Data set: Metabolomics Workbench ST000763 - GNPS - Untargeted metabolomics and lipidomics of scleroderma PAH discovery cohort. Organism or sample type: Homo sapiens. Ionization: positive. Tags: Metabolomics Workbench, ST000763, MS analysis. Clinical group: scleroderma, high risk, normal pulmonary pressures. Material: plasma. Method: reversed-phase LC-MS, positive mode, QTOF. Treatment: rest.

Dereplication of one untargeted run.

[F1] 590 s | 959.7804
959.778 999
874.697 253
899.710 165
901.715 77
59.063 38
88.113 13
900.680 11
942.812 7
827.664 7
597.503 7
The ion is C61H103N2O6+. Another ion of the same compound would help confirm this. Confidence 0.93.
Peak formulas, by exact mass: 88.113 = C5H14N+; 874.697 = C56H92NO6+; 899.710 = C59H95O6+; 901.715 = C58H95NO6+•; 959.778 = C61H103N2O6+ (precursor)

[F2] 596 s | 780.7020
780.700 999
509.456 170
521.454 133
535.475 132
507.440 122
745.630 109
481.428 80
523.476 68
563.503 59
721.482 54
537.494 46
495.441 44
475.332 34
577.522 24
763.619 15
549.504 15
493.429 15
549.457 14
Tentative: TG 45:1 (C48H90O6, [M+NH4]+). Compound class: triacylglycerol.
Peak formulas, by exact mass: 481.428 = C30H57O4+; 493.429 = C31H57O4+; 495.441 = C31H59O4+; 507.440 = C32H59O4+; 509.456 = C32H61O4+; 523.476 = C33H63O4+; 535.475 = C34H63O4+; 563.503 = C36H67O4+; 577.522 = C37H69O4+; 780.700 = C48H94NO6+ (precursor)

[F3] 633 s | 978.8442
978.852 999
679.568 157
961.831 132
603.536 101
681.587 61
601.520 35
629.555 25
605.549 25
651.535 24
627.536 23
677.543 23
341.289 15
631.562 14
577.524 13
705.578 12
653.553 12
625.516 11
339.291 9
Level 3: TG 60:7 | C63H108O6 | [M+NH4]+. Sum composition; the individual chains are not resolved.
Peak formulas, by exact mass: 339.291 = C21H39O3+; 601.520 = C39H69O4+; 603.536 = C39H71O4+; 605.549 = C39H73O4+; 625.516 = C41H69O4+; 627.536 = C41H71O4+; 651.535 = C43H71O4+; 653.553 = C43H73O4+; 677.543 = C44H71NO4+•; 679.568 = C45H75O4+; 681.587 = C45H77O4+; 705.578 = C47H77O4+; 978.852 = C63H112NO6+ (precursor)

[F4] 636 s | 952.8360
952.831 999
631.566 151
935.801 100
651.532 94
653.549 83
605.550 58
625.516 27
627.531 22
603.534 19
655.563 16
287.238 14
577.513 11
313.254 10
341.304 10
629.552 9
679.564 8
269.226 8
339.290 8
The ion is C61H110NO6+. Likely class: Glycerolipids. Confidence 1.00.
Peak formulas, by exact mass: 269.226 = C20H29+; 287.238 = C20H31O+; 313.254 = C22H33O+; 339.290 = C21H39O3+; 341.304 = C21H41O3+; 603.534 = C39H71O4+; 605.550 = C39H73O4+; 625.516 = C41H69O4+; 629.552 = C41H73O4+; 631.566 = C41H75O4+; 651.532 = C43H71O4+; 653.549 = C43H73O4+; 655.563 = C43H75O4+; 679.564 = C45H75O4+; 952.831 = C61H110NO6+ (precursor)

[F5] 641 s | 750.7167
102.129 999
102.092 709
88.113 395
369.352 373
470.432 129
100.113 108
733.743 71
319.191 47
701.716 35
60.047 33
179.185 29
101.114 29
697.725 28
The ion is C51H92NO2+. Likely class: Steroids and steroid derivatives. Confidence 0.95.
Peak formulas, by exact mass: 369.352 = C27H45+

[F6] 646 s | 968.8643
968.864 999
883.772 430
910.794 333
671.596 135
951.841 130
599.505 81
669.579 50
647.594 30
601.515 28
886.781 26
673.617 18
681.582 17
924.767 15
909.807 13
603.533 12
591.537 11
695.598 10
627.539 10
Level 3: TG 59:5 | C62H110O6 | [M+NH4]+.
Peak formulas, by exact mass: 599.505 = C39H67O4+; 647.594 = C42H79O4+; 669.579 = C44H77O4+; 671.596 = C44H79O4+; 673.617 = C44H81O4+; 883.772 = C57H103O6+; 910.794 = C59H106O6+•; 951.841 = C62H111O6+; 968.864 = C62H114NO6+ (precursor)

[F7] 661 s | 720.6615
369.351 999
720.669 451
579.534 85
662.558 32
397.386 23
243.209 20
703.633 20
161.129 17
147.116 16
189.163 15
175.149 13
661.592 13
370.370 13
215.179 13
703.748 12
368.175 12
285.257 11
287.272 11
Level 3: CE 22:3 | C49H82O2 | [M+NH4]+.
Peak formulas, by exact mass: 369.351 = C27H45+; 720.669 = C49H86NO2+ (precursor)

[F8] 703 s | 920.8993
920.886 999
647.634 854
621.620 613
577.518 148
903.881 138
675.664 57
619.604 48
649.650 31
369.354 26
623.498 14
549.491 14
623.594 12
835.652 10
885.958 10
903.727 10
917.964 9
Tentative composition C59H118NO5+.
Peak formulas, by exact mass: 619.604 = C41H79O3+; 621.620 = C41H81O3+; 647.634 = C43H83O3+; 675.664 = C45H87O3+
